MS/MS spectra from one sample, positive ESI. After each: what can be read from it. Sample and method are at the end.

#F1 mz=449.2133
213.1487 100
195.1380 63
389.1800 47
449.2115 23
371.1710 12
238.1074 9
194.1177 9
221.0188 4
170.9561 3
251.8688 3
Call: Ion formula C19H33N2O10+; adduct and structure open. This ion alone may not settle the call. CE 10.
Peaks: 194.1177 C11H16NO2+ | 195.1380 C12H19O2+ | 213.1487 C12H21O3+ | 238.1074 C12H16NO4+ | 371.1710 C18H27O8+ | 449.2115 precursor

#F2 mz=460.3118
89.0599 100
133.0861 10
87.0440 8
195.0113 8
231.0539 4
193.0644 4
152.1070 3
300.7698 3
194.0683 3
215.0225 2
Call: Likely formula C20H42O10 ([M+NH4]+, ion C20H46NO10+). Likely class: Organooxygen compounds. CE 50.
Structure candidates for C20H42O10 [M+NH4]+, most likely first: OCCOCCOCCOCCOCCCCOCCOCCOCCOCCO: 0.48 | PEG-10EO, CCOCCOCCOCCOCCOCCOCCOCCOCCOCCO: 0.08 | not listed: 0.44
Peaks: 87.0440 C4H7O2+ | 89.0599 C4H9O2+ | 133.0861 C6H13O3+

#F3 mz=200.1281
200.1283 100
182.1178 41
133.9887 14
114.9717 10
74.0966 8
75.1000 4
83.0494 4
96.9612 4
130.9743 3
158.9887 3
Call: Ion formula C10H18NO3+; adduct and structure open. CE 20.
Peaks: 74.0966 C4H12N+ | 83.0494 C5H7O+ | 182.1178 C10H16NO2+ | 200.1283 precursor

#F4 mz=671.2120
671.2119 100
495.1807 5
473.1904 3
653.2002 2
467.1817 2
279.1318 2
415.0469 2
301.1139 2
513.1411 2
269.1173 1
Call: Ion C28H34F3N6O8S+; neutral C28H33F3N6O8S, RDBE 14; structure open. CE 25.
Peaks: 279.1318 C12H18F3N2O2+ | 653.2002 C28H32F3N6O7S+ | 671.2119 precursor

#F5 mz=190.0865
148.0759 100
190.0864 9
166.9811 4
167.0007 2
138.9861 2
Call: Ion formula C11H12NO2+; adduct and structure open. CE 20.
Peaks: 148.0759 C9H10NO+ | 190.0864 precursor

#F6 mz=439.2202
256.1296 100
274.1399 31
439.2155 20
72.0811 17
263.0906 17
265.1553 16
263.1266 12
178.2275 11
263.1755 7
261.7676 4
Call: Likely formula C20H30N4O7 ([M+H]+, ion C20H31N4O7+). CE 15.
Structure candidates for C20H30N4O7 [M+H]+, most likely first: CC(C)C(NC(=O)C(CO)NC(=O)C(N)CO)C(=O)NC(Cc1ccccc1)C(=O)O (in silico): 0.18 | CC(C)C(N)C(=O)NC(CO)C(=O)NC(CO)C(=O)NC(Cc1ccccc1)C(=O)O (in silico): 0.03 | not listed: 0.79
Peaks: 72.0811 C4H10N+ | 256.1296 C11H18N3O4+ | 263.0906 C12H13N3O4+• | 263.1266 C13H17N3O3+• | 263.1755 C15H23N2O2+ | 265.1553 C14H21N2O3+ | 274.1399 C11H20N3O5+ | 439.2155 precursor

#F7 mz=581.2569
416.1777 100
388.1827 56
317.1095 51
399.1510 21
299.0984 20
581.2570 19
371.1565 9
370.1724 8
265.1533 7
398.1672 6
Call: Likely formula C25H36N6O10 ([M+H]+, ion C25H37N6O10+). CE 20.
Peaks: 317.1095 C11H17N4O7+ | 371.1565 C15H23N4O7+ | 388.1827 C15H26N5O7+ | 398.1672 C16H24N5O7+ | 399.1510 C16H23N4O8+ | 416.1777 C16H26N5O8+ | 581.2570 precursor

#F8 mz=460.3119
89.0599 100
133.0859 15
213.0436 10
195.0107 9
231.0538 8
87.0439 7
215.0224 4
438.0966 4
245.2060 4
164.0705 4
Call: Likely formula C20H42O10 ([M+NH4]+, ion C20H46NO10+). CE 50.
Structure candidates for C20H42O10 [M+NH4]+, most likely first: OCCOCCOCCOCCOCCCCOCCOCCOCCOCCO: 0.48 | PEG-10EO, CCOCCOCCOCCOCCOCCOCCOCCOCCOCCO: 0.08 | not listed: 0.44
Peaks: 87.0439 C4H7O2+ | 89.0599 C4H9O2+ | 133.0859 C6H13O3+

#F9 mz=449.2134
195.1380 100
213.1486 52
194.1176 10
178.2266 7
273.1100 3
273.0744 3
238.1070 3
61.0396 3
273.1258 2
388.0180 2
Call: Ion formula C19H33N2O10+; adduct and structure open. This ion alone may not settle the call. CE 20.
Peaks: 194.1176 C11H16NO2+ | 195.1380 C12H19O2+ | 213.1486 C12H21O3+

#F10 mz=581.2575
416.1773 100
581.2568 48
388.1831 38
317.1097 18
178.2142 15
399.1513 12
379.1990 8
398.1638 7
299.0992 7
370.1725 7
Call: Likely formula C25H36N6O10 ([M+H]+, ion C25H37N6O10+). CE 20.
Peaks: 299.0992 C11H15N4O6+ | 317.1097 C11H17N4O7+ | 379.1990 C18H27N4O5+ | 388.1831 C15H26N5O7+ | 399.1513 C16H23N4O8+ | 416.1773 C16H26N5O8+ | 581.2568 precursor

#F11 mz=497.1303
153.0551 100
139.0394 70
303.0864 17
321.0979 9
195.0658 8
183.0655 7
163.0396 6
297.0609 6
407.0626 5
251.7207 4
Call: Likely formula C22H24O13 ([M+H]+, ion C22H25O13+). Likely class: Flavonoids. CE 25.
Peaks: 139.0394 C7H7O3+ | 153.0551 C8H9O3+ | 163.0396 C9H7O3+ | 183.0655 C9H11O4+ | 195.0658 C10H11O4+ | 297.0609 C13H13O8+ | 303.0864 C16H15O6+ | 321.0979 C16H17O7+ | 407.0626 C18H15O11+

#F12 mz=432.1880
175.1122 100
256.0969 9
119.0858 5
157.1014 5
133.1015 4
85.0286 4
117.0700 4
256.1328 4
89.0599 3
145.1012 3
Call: Likely formula C19H26O10 ([M+NH4]+, ion C19H30NO10+). CE 40.
Peaks: 119.0858 C9H11+ | 133.1015 C10H13+ | 157.1014 C12H13+ | 175.1122 C12H15O+

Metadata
Study organism: Homo sapiens
Dataset: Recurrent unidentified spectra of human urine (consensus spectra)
